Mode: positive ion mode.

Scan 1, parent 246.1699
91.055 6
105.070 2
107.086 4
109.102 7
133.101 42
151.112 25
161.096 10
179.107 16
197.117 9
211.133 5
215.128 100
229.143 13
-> The ion is C12H24NO4+. Elutes at 7.9 min.
Peak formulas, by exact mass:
  229.143 = C12H21O4+ (loss of NH3)
  215.128 = C11H19O4+ (loss of CH5N)
  211.133 = C12H19O3+ (loss of H2O + NH3)
  197.117 = C11H17O3+ (loss of CH7NO)
  179.107 = C11H15O2+ (loss of CH9NO2)
  161.096 = C11H13O+ (loss of CH11NO3)
  151.112 = C10H15O+ (loss of C2H9NO3)
  133.101 = C10H13+ (loss of C2H11NO4)
  109.102 = C8H13+ (loss of C4H11NO4)
  91.055 = C7H7+ (loss of C5H17NO4)

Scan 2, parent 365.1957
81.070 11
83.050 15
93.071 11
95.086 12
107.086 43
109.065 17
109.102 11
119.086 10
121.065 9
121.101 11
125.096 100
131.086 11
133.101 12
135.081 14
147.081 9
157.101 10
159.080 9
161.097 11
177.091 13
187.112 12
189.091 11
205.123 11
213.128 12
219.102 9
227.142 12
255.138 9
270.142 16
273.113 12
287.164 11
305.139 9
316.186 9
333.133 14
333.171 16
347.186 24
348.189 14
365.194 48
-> The ion is C20H29O6+. Elutes at 8.3 min.
Peak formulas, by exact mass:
  365.194 = C20H29O6+ (precursor)
  347.186 = C20H27O5+ (loss of H2O)
  333.171 = C19H25O5+ (loss of CH4O)
  305.139 = C17H21O5+ (loss of C3H8O)
  219.102 = C13H15O3+ (loss of C7H14O3)
  213.128 = C15H17O+ (loss of C5H12O5)
  205.123 = C13H17O2+ (loss of C7H12O4)
  189.091 = C12H13O2+ (loss of C8H16O4)
  187.112 = C13H15O+ (loss of C7H14O5)
  177.091 = C11H13O2+ (loss of C9H16O4)
  161.097 = C11H13O+
  159.080 = C11H11O+
  157.101 = C12H13+
  147.081 = C10H11O+
  135.081 = C9H11O+
  133.101 = C10H13+
  131.086 = C10H11+
  125.096 = C8H13O+
  121.101 = C9H13+
  121.065 = C8H9O+
  119.086 = C9H11+
  109.102 = C8H13+
  109.065 = C7H9O+
  107.086 = C8H11+
  95.086 = C7H11+
  93.071 = C7H9+
  83.050 = C5H7O+
  81.070 = C6H9+

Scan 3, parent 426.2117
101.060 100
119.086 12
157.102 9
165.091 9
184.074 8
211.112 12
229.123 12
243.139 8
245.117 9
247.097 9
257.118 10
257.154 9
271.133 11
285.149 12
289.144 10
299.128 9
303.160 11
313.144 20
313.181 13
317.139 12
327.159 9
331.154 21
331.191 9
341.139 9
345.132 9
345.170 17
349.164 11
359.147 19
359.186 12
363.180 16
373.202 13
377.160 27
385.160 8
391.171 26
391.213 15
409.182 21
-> C21H32NO8+; most likely C21H28O8 as [M+NH4]+. No structure assigned. Elutes at 7.9 min.
Peak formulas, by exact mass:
  377.160 = C20H25O7+ (loss of CH7NO)
  363.180 = C20H27O6+ (loss of CH5NO2)
  345.170 = C20H25O5+ (loss of CH7NO3)
  341.139 = C20H21O5+ (loss of CH11NO3)
  331.191 = C20H27O4+ (loss of CH5NO4)
  327.159 = C20H23O4+ (loss of CH9NO4)
  317.139 = C18H21O5+ (loss of C3H11NO3)
  313.181 = C20H25O3+ (loss of CH7NO5)
  313.144 = C19H21O4+ (loss of C2H11NO4)
  303.160 = C18H23O4+ (loss of C3H9NO4)
  299.128 = C18H19O4+ (loss of C3H13NO4)
  289.144 = C17H21O4+ (loss of C4H11NO4)
  285.149 = C18H21O3+ (loss of C3H11NO5)
  257.154 = C17H21O2+ (loss of C4H11NO6)
  247.097 = C14H15O4+ (loss of C7H17NO4)
  245.117 = C15H17O3+ (loss of C6H15NO5)
  243.139 = C16H19O2+ (loss of C5H13NO6)
  229.123 = C15H17O2+ (loss of C6H15NO6)
  211.112 = C15H15O+
  165.091 = C10H13O2+
  157.102 = C12H13+
  119.086 = C9H11+
  101.060 = C5H9O2+

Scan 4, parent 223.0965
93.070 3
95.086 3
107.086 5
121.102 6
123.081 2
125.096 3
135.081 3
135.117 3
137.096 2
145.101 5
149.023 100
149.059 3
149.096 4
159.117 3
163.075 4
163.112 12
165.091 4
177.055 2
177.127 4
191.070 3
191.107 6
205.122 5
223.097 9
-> The ion is C12H15O4+. Elutes at 7.9 min.
Peak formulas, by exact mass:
  223.097 = C12H15O4+ (precursor)
  165.091 = C10H13O2+ (loss of C2H2O2)
  163.075 = C10H11O2+ (loss of C2H4O2)
  149.096 = C10H13O+ (loss of C2H2O3)
  149.023 = C8H5O3+ (loss of C4H10O)
  145.101 = C11H13+ (loss of CH2O4)
  121.102 = C9H13+ (loss of C3H2O4)
  107.086 = C8H11+ (loss of C4H4O4)

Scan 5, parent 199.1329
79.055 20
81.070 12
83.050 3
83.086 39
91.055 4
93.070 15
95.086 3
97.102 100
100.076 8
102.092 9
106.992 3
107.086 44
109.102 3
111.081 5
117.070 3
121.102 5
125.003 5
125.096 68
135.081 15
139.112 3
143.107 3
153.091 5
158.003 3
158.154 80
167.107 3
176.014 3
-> The ion is C11H19O3+. Elutes at 8.0 min.
Peak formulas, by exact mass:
  153.091 = C9H13O2+ (loss of C2H6O)
  135.081 = C9H11O+ (loss of C2H8O2)
  125.096 = C8H13O+ (loss of C3H6O2)
  121.102 = C9H13+ (loss of C2H6O3)
  111.081 = C7H11O+ (loss of C4H8O2)
  107.086 = C8H11+ (loss of C3H8O3)
  97.102 = C7H13+ (loss of C4H6O3)
  93.070 = C7H9+ (loss of C4H10O3)
  91.055 = C7H7+ (loss of C4H12O3)
  83.086 = C6H11+ (loss of C5H8O3)
  81.070 = C6H9+ (loss of C5H10O3)
  79.055 = C6H7+ (loss of C5H12O3)
Structure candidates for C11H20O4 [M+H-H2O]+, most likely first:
  azelaic acid monoethyl ester, CCOC(=O)CCCCCCCC(=O)O 27%
  none of these 73%

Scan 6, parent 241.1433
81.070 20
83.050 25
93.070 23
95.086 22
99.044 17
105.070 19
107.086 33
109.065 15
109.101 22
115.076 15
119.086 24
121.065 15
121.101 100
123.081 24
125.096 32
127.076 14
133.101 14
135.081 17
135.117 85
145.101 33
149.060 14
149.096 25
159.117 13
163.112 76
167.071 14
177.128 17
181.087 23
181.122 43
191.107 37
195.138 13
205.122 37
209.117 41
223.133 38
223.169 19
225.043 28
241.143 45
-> C13H21O4+; most likely C13H20O4 as [M+H]+. No structure assigned. Elutes at 8.0 min.
Peak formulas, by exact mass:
  241.143 = C13H21O4+ (precursor)
  223.133 = C13H19O3+ (loss of H2O)
  209.117 = C12H17O3+ (loss of CH4O)
  205.122 = C13H17O2+ (loss of 2 H2O)
  195.138 = C12H19O2+ (loss of CH2O2)
  191.107 = C12H15O2+ (loss of CH6O2)
  181.122 = C11H17O2+ (loss of C2H4O2)
  181.087 = C10H13O3+ (loss of C3H8O)
  177.128 = C12H17O+ (loss of CH2O2 + H2O)
  167.071 = C9H11O3+ (loss of C4H10O)
  163.112 = C11H15O+ (loss of C2H6O3)
  159.117 = C12H15+ (loss of CH6O4)
  149.096 = C10H13O+ (loss of C3H8O3)
  145.101 = C11H13+ (loss of C2H8O4)
  135.117 = C10H15+ (loss of C3H6O4)
  135.081 = C9H11O+ (loss of C4H10O3)
  133.101 = C10H13+ (loss of C3H8O4)
  127.076 = C7H11O2+ (loss of C6H10O2)
  125.096 = C8H13O+ (loss of C5H8O3)
  123.081 = C8H11O+ (loss of C5H10O3)
  121.101 = C9H13+ (loss of C4H8O4)
  121.065 = C8H9O+ (loss of C5H12O3)
  119.086 = C9H11+ (loss of C4H10O4)
  115.076 = C6H11O2+ (loss of C7H10O2)
  109.101 = C8H13+ (loss of C5H8O4)
  109.065 = C7H9O+ (loss of C6H12O3)
  107.086 = C8H11+ (loss of C5H10O4)
  105.070 = C8H9+ (loss of C5H12O4)
  99.044 = C5H7O2+ (loss of C8H14O2)
  95.086 = C7H11+ (loss of C6H10O4)
  93.070 = C7H9+ (loss of C6H12O4)
  83.050 = C5H7O+ (loss of C8H14O3)
  81.070 = C6H9+ (loss of C7H12O4)

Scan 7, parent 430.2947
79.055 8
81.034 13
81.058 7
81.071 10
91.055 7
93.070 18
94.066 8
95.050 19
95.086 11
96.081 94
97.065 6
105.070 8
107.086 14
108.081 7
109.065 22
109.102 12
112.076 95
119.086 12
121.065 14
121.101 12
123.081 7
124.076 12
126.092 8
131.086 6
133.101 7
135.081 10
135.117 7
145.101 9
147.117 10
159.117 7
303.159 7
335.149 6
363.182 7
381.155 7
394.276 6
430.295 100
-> The ion is C26H40NO4+. Elutes at 8.2 min.
Peak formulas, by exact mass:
  430.295 = C26H40NO4+ (precursor)
  394.276 = C26H36NO2+ (loss of 2 H2O)
  303.159 = C18H23O4+ (loss of C8H17N)
  159.117 = C12H15+
  147.117 = C11H15+
  145.101 = C11H13+
  135.117 = C10H15+
  135.081 = C9H11O+
  133.101 = C10H13+
  131.086 = C10H11+
  126.092 = C7H12NO+
  124.076 = C7H10NO+
  123.081 = C8H11O+
  121.101 = C9H13+
  121.065 = C8H9O+
  119.086 = C9H11+
  112.076 = C6H10NO+
  109.102 = C8H13+
  109.065 = C7H9O+
  108.081 = C7H10N+
  107.086 = C8H11+
  105.070 = C8H9+
  97.065 = C6H9O+
  96.081 = C6H10N+
  95.086 = C7H11+
  95.050 = C6H7O+
  94.066 = C6H8N+
  93.070 = C7H9+
  91.055 = C7H7+
  81.071 = C6H9+
  81.034 = C5H5O+
  79.055 = C6H7+

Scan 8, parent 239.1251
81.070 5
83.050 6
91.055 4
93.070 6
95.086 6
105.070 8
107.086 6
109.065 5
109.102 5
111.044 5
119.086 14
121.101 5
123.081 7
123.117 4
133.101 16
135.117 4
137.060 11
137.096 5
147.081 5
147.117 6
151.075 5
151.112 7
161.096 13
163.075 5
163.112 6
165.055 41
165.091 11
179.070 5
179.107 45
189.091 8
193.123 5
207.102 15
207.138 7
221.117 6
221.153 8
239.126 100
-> C11H20NaO4+; most likely C11H20O4 as [M+Na]+. No structure assigned. Another ion of the same compound would help confirm this. Elutes at 7.9 min.
Peak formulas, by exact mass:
  239.126 = C11H20NaO4+ (precursor)
  179.107 = C11H15O2+ (loss of H5NaO2)
  165.091 = C10H13O2+ (loss of CH7NaO2)
  163.112 = C11H15O+ (loss of H5NaO3)
  161.096 = C11H13O+ (loss of H7NaO3)
  151.112 = C10H15O+ (loss of CH5NaO3)
  151.075 = C9H11O2+ (loss of C2H9NaO2)
  147.117 = C11H15+ (loss of H5NaO4)
  147.081 = C10H11O+ (loss of CH9NaO3)
  137.096 = C9H13O+ (loss of C2H7NaO3)
  137.060 = C8H9O2+ (loss of C3H11NaO2)
  135.117 = C10H15+ (loss of CH5NaO4)
  133.101 = C10H13+ (loss of CH7NaO4)
  123.117 = C9H15+ (loss of C2H5NaO4)
  123.081 = C8H11O+ (loss of C3H9NaO3)
  121.101 = C9H13+ (loss of C2H7NaO4)
  119.086 = C9H11+ (loss of C2H9NaO4)
  111.044 = C6H7O2+ (loss of C5H13NaO2)
  109.102 = C8H13+ (loss of C3H7NaO4)
  109.065 = C7H9O+ (loss of C4H11NaO3)
  107.086 = C8H11+ (loss of C3H9NaO4)
  105.070 = C8H9+ (loss of C3H11NaO4)
  95.086 = C7H11+ (loss of C4H9NaO4)
  93.070 = C7H9+ (loss of C4H11NaO4)
  91.055 = C7H7+ (loss of C4H13NaO4)
  83.050 = C5H7O+ (loss of C6H13NaO3)
  81.070 = C6H9+ (loss of C5H11NaO4)

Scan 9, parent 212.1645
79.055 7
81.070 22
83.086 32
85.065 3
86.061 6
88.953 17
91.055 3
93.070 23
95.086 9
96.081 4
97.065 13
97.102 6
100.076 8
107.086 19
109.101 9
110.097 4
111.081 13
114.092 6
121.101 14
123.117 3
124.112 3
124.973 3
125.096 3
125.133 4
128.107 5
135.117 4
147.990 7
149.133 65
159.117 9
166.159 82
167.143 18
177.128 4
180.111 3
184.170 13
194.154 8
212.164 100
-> The ion is C12H22NO2+. Elutes at 8.2 min.
Peak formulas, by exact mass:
  212.164 = C12H22NO2+ (precursor)
  194.154 = C12H20NO+ (loss of H2O)
  184.170 = C11H22NO+ (loss of CO)
  177.128 = C12H17O+ (loss of H2O + NH3)
  167.143 = C11H19O+ (loss of CH3NO)
  166.159 = C11H20N+ (loss of CH2O2)
  159.117 = C12H15+ (loss of 2 H2O + NH3)
  149.133 = C11H17+ (loss of CH5NO2)
  135.117 = C10H15+ (loss of C2H7NO2)
  128.107 = C7H14NO+ (loss of C5H8O)
  125.133 = C9H17+ (loss of C3H5NO2)
  124.112 = C8H14N+ (loss of C4H8O2)
  123.117 = C9H15+ (loss of C3H7NO2)
  121.101 = C9H13+ (loss of C3H9NO2)
  114.092 = C6H12NO+ (loss of C6H10O)
  111.081 = C7H11O+ (loss of C5H11NO)
  110.097 = C7H12N+ (loss of C5H10O2)
  109.101 = C8H13+ (loss of C4H9NO2)
  107.086 = C8H11+ (loss of C4H11NO2)
  100.076 = C5H10NO+ (loss of C7H12O)
  97.102 = C7H13+ (loss of C5H9NO2)
  97.065 = C6H9O+ (loss of C6H13NO)
  96.081 = C6H10N+ (loss of C6H12O2)
  95.086 = C7H11+ (loss of C5H11NO2)
  93.070 = C7H9+ (loss of C5H13NO2)
  91.055 = C7H7+ (loss of C5H15NO2)
  86.061 = C4H8NO+ (loss of C8H14O)
  83.086 = C6H11+ (loss of C6H11NO2)
  81.070 = C6H9+ (loss of C6H13NO2)
  79.055 = C6H7+ (loss of C6H15NO2)

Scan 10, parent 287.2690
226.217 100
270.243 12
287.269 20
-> C16H35N2O2+; most likely C16H34N2O2 as [M+H]+. No structure assigned. Elutes at 8.4 min.
Peak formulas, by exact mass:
  287.269 = C16H35N2O2+ (precursor)
  270.243 = C16H32NO2+ (loss of NH3)
  226.217 = C14H28NO+ (loss of C2H7NO)
Structure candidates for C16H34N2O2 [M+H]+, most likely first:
  N-[2-(2-hydroxyethylamino)ethyl]dodecanamide, CCCCCCCCCCCC(=O)NCCNCCO 46%
  none of these 54%

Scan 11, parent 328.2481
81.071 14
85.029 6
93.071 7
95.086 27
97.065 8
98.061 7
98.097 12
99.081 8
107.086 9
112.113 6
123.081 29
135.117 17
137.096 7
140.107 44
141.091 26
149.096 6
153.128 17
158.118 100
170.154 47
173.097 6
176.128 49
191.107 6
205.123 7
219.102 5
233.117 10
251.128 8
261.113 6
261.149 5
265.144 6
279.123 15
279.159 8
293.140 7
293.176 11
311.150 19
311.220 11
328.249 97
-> The ion is C18H34NO4+. Elutes at 8.0 min.
Peak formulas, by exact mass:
  328.249 = C18H34NO4+ (precursor)
  176.128 = C8H18NO3+ (loss of C10H16O)
  173.097 = C12H13O+ (loss of C6H21NO3)
  170.154 = C10H20NO+ (loss of C8H14O3)
  158.118 = C8H16NO2+ (loss of C10H18O2)
  153.128 = C10H17O+ (loss of C8H17NO3)
  149.096 = C10H13O+ (loss of C8H21NO3)
  141.091 = C8H13O2+ (loss of C10H21NO2)
  140.107 = C8H14NO+ (loss of C10H20O3)
  137.096 = C9H13O+ (loss of C9H21NO3)
  135.117 = C10H15+ (loss of C8H19NO4)
  123.081 = C8H11O+
  112.113 = C7H14N+
  107.086 = C8H11+
  99.081 = C6H11O+
  98.097 = C6H12N+
  98.061 = C5H8NO+
  97.065 = C6H9O+
  95.086 = C7H11+
  93.071 = C7H9+
  85.029 = C4H5O2+
  81.071 = C6H9+

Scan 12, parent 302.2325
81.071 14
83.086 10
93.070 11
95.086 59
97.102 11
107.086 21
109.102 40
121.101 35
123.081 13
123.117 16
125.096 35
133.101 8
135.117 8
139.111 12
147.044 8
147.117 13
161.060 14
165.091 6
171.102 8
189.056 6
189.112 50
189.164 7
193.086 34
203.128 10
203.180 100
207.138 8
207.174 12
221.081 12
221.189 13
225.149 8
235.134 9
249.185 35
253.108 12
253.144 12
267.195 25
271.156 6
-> C16H32NO4+; most likely C16H28O4 as [M+NH4]+. No structure assigned. Elutes at 8.3 min.
Peak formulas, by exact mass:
  249.185 = C16H25O2+ (loss of 2 H2O + NH3)
  225.149 = C13H21O3+ (loss of C3H11NO)
  207.174 = C14H23O+ (loss of C2H9NO3)
  207.138 = C13H19O2+ (loss of C3H13NO2)
  203.180 = C15H23+ (loss of CH9NO4)
  203.128 = C10H19O4+ (loss of C6H13N)
  189.164 = C14H21+ (loss of C2H11NO4)
  189.112 = C9H17O4+ (loss of C7H15N)
  171.102 = C9H15O3+ (loss of C7H17NO)
  165.091 = C10H13O2+ (loss of C6H19NO2)
  147.117 = C11H15+ (loss of C5H17NO4)
  139.111 = C9H15O+ (loss of C7H17NO3)
  135.117 = C10H15+ (loss of C6H17NO4)
  133.101 = C10H13+ (loss of C6H19NO4)
  125.096 = C8H13O+ (loss of C8H19NO3)
  123.117 = C9H15+ (loss of C7H17NO4)
  123.081 = C8H11O+ (loss of C8H21NO3)
  121.101 = C9H13+ (loss of C7H19NO4)
  109.102 = C8H13+ (loss of C8H19NO4)
  107.086 = C8H11+ (loss of C8H21NO4)
  97.102 = C7H13+
  95.086 = C7H11+
  93.070 = C7H9+
  83.086 = C6H11+
  81.071 = C6H9+

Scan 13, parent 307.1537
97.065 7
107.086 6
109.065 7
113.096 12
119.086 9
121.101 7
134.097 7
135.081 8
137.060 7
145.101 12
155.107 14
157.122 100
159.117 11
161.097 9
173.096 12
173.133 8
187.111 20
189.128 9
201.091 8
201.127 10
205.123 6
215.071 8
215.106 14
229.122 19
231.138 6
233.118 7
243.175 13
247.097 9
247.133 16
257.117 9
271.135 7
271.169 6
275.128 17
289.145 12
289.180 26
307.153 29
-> The ion is C17H23O5+. Elutes at 8.1 min.
Peak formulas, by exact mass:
  307.153 = C17H23O5+ (precursor)
  289.145 = C17H21O4+ (loss of H2O)
  275.128 = C16H19O4+ (loss of CH4O)
  271.135 = C17H19O3+ (loss of 2 H2O)
  257.117 = C16H17O3+ (loss of CH6O2)
  247.133 = C15H19O3+ (loss of C2H4O2)
  247.097 = C14H15O4+ (loss of C3H8O)
  233.118 = C14H17O3+ (loss of C3H6O2)
  231.138 = C15H19O2+ (loss of C2H4O3)
  229.122 = C15H17O2+ (loss of C2H6O3)
  205.123 = C13H17O2+ (loss of C4H6O3)
  201.091 = C13H13O2+ (loss of C4H10O3)
  189.128 = C13H17O+ (loss of C4H6O4)
  187.111 = C13H15O+ (loss of C4H8O4)
  173.133 = C13H17+ (loss of C4H6O5)
  173.096 = C12H13O+ (loss of C5H10O4)
  161.097 = C11H13O+ (loss of C6H10O4)
  159.117 = C12H15+ (loss of C5H8O5)
  157.122 = C9H17O2+ (loss of C8H6O3)
  155.107 = C9H15O2+ (loss of C8H8O3)
  145.101 = C11H13+ (loss of C6H10O5)
  137.060 = C8H9O2+ (loss of C9H14O3)
  135.081 = C9H11O+ (loss of C8H12O4)
  121.101 = C9H13+ (loss of C8H10O5)
  119.086 = C9H11+ (loss of C8H12O5)
  113.096 = C7H13O+ (loss of C10H10O4)
  109.065 = C7H9O+ (loss of C10H14O4)
  107.086 = C8H11+
  97.065 = C6H9O+

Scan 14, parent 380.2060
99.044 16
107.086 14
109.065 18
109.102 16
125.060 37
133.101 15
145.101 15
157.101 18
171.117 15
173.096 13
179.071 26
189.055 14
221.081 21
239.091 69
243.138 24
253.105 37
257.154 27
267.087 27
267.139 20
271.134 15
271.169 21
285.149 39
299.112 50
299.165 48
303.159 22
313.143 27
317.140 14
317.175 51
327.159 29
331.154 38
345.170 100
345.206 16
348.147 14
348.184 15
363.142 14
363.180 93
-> C20H30NO6+; most likely C20H26O6 as [M+NH4]+. No structure assigned. Elutes at 7.9 min.
Peak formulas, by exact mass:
  345.170 = C20H25O5+ (loss of H2O + NH3)
  331.154 = C19H23O5+ (loss of CH7NO)
  327.159 = C20H23O4+ (loss of 2 H2O + NH3)
  317.175 = C19H25O4+ (loss of CH5NO2)
  317.140 = C18H21O5+ (loss of C2H9NO)
  299.165 = C19H23O3+ (loss of CH7NO3)
  285.149 = C18H21O3+ (loss of C2H9NO3)
  271.169 = C18H23O2+ (loss of C2H7NO4)
  271.134 = C17H19O3+ (loss of C3H11NO3)
  267.139 = C18H19O2+ (loss of C2H11NO4)
  267.087 = C13H15O6+ (loss of C7H15N)
  257.154 = C17H21O2+ (loss of C3H9NO4)
  243.138 = C16H19O2+ (loss of C4H11NO4)
  221.081 = C12H13O4+ (loss of C8H17NO2)
  189.055 = C11H9O3+ (loss of C9H21NO3)
  179.071 = C10H11O3+
  173.096 = C12H13O+
  171.117 = C13H15+
  157.101 = C12H13+
  145.101 = C11H13+
  133.101 = C10H13+
  125.060 = C7H9O2+
  109.102 = C8H13+
  109.065 = C7H9O+
  107.086 = C8H11+
  99.044 = C5H7O2+

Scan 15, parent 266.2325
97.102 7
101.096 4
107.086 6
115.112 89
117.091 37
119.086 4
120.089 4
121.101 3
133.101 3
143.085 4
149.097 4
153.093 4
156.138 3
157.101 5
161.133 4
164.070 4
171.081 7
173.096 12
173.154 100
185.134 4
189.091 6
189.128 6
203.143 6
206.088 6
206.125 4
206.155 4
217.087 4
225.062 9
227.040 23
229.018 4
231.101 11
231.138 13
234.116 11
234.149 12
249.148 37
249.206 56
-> C13H32NO4+; most likely C13H28O4 as [M+NH4]+. No structure assigned. Likely class: Organooxygen compounds. Elutes at 8.0 min.
Peak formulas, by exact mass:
  249.206 = C13H29O4+ (loss of NH3)
  173.154 = C10H21O2+ (loss of C3H11NO2)
  117.091 = C6H13O2+ (loss of C7H19NO2)
  115.112 = C7H15O+ (loss of C6H17NO3)
  107.086 = C8H11+ (loss of C5H21NO4)
  97.102 = C7H13+ (loss of C6H19NO4)
Structure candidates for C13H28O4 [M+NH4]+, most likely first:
  Tri(propylene glycol) butyl ether, CCCCOCC(C)OCC(C)OCC(C)O 7%
  3-[3-(3-butoxypropoxy)propoxy]propan-1-ol, CCCCOCCCOCCCOCCCO 5%
  none of these 88%

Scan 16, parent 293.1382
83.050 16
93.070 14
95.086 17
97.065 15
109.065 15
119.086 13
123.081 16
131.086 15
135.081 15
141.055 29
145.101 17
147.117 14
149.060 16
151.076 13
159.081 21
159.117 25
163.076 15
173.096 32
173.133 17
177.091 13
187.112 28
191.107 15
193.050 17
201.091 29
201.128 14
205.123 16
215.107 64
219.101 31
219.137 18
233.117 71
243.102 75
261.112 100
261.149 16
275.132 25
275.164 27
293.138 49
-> The ion is C16H21O5+. Elutes at 8.2 min.
Peak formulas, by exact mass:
  293.138 = C16H21O5+ (precursor)
  261.112 = C15H17O4+ (loss of CH4O)
  243.102 = C15H15O3+ (loss of CH6O2)
  219.101 = C13H15O3+ (loss of C3H6O2)
  215.107 = C14H15O2+ (loss of C2H6O3)
  205.123 = C13H17O2+ (loss of C3H4O3)
  201.128 = C14H17O+ (loss of C2H4O4)
  201.091 = C13H13O2+ (loss of C3H8O3)
  193.050 = C10H9O4+ (loss of C6H12O)
  191.107 = C12H15O2+ (loss of C4H6O3)
  187.112 = C13H15O+ (loss of C3H6O4)
  177.091 = C11H13O2+ (loss of C5H8O3)
  173.133 = C13H17+ (loss of C3H4O5)
  173.096 = C12H13O+ (loss of C4H8O4)
  163.076 = C10H11O2+ (loss of C6H10O3)
  159.117 = C12H15+ (loss of C4H6O5)
  159.081 = C11H11O+ (loss of C5H10O4)
  151.076 = C9H11O2+ (loss of C7H10O3)
  149.060 = C9H9O2+ (loss of C7H12O3)
  147.117 = C11H15+ (loss of C5H6O5)
  145.101 = C11H13+ (loss of C5H8O5)
  141.055 = C7H9O3+ (loss of C9H12O2)
  135.081 = C9H11O+ (loss of C7H10O4)
  131.086 = C10H11+ (loss of C6H10O5)
  123.081 = C8H11O+ (loss of C8H10O4)
  119.086 = C9H11+ (loss of C7H10O5)
  109.065 = C7H9O+ (loss of C9H12O4)
  97.065 = C6H9O+ (loss of C10H12O4)
  95.086 = C7H11+ (loss of C9H10O5)
  93.070 = C7H9+
  83.050 = C5H7O+

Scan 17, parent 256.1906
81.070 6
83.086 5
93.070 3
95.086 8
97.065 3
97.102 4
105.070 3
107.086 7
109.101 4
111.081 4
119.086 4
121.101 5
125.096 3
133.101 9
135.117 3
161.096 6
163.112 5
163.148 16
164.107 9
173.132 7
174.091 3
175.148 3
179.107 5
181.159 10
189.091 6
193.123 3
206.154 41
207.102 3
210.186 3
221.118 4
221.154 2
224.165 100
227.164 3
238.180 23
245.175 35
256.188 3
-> The ion is C14H26NO3+. Elutes at 7.9 min.
Peak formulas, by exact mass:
  238.180 = C14H24NO2+ (loss of H2O)
  224.165 = C13H22NO2+ (loss of CH4O)
  206.154 = C13H20NO+ (loss of CH6O2)
  181.159 = C12H21O+ (loss of C2H5NO2)
  179.107 = C11H15O2+ (loss of C3H11NO)
  173.132 = C13H17+ (loss of CH9NO3)
  163.148 = C12H19+ (loss of C2H7NO3)
  163.112 = C11H15O+ (loss of C3H11NO2)
  161.096 = C11H13O+ (loss of C3H13NO2)
  133.101 = C10H13+ (loss of C4H13NO3)
  121.101 = C9H13+ (loss of C5H13NO3)
  107.086 = C8H11+ (loss of C6H15NO3)
  97.102 = C7H13+ (loss of C7H13NO3)
  95.086 = C7H11+ (loss of C7H15NO3)
  83.086 = C6H11+ (loss of C8H15NO3)
  81.070 = C6H9+ (loss of C8H17NO3)

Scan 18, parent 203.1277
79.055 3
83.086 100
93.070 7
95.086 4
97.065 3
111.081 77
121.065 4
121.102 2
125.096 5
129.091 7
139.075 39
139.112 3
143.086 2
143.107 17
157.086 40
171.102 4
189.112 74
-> C10H19O4+; most likely C10H18O4 as [M+H]+. No structure assigned. Likely class: Fatty Acyls. Elutes at 8.2 min.
Peak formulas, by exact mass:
  189.112 = C9H17O4+ (loss of CH2)
  157.086 = C8H13O3+ (loss of C2H6O)
  143.107 = C8H15O2+ (loss of C2H4O2)
  139.075 = C8H11O2+ (loss of C2H8O2)
  129.091 = C7H13O2+ (loss of C3H6O2)
  125.096 = C8H13O+ (loss of C2H6O3)
  121.065 = C8H9O+ (loss of C2H10O3)
  111.081 = C7H11O+ (loss of C3H8O3)
  95.086 = C7H11+ (loss of C3H8O4)
  93.070 = C7H9+ (loss of C3H10O4)
  83.086 = C6H11+ (loss of C4H8O4)
Structure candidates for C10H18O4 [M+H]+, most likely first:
  8-ethoxy-8-oxooctanoic acid, CCOC(=O)CCCCCCC(=O)O 18%
  Dimethyl suberate, COC(=O)CCCCCCC(=O)OC 13%
  Sebacic acid, O=C(O)CCCCCCCCC(=O)O 9%
  COC(=O)CCCCCCCC(=O)O 8%
  none of these 52%

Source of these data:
Acquired on: Q Exactive
Run type: pooled QC
Method: acidic mobile phase
Dataset: 2D-DOM I
MassIVE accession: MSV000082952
